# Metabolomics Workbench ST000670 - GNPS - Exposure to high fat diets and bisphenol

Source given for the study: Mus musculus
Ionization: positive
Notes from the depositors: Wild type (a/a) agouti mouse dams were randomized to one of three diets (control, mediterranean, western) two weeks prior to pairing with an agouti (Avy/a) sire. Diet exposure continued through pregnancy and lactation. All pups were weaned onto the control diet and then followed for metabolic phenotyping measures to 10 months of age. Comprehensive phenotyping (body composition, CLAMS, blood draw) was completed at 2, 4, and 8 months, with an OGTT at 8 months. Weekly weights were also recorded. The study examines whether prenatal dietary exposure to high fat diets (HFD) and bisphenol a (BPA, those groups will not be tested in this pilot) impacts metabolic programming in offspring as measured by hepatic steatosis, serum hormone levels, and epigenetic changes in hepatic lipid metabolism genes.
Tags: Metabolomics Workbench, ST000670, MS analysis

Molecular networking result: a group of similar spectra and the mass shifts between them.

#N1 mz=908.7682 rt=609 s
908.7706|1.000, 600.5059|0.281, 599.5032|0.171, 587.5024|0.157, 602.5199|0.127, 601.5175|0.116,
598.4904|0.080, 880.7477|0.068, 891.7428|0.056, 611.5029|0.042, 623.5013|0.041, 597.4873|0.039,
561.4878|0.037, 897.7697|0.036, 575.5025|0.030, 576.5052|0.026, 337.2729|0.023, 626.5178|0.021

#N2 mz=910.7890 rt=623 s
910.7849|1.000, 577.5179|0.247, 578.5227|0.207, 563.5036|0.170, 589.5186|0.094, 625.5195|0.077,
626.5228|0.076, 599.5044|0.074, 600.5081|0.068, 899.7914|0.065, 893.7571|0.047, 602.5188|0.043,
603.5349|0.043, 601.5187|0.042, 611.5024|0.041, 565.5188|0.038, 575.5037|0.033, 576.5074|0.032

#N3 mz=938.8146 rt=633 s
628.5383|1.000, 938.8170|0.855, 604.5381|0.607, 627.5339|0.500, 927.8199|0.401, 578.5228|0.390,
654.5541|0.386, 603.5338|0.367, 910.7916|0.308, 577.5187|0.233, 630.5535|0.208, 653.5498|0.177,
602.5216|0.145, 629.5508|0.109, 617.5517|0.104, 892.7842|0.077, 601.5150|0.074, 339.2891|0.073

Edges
N3 - N2: 28.0256 (+C2H4)
N2 - N1: 2.0208 (+H2)

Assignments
N3: Lipid: TG 57:6 (C60H104O6, [M+NH4]+). Only the total of carbons and double bonds is known.
N2: Lipid: TG 55:6 (C58H100O6, [M+NH4]+).
N1: [M+NH4]+ of TG 55:7, C58H98O6 (rule-based lipid annotation).
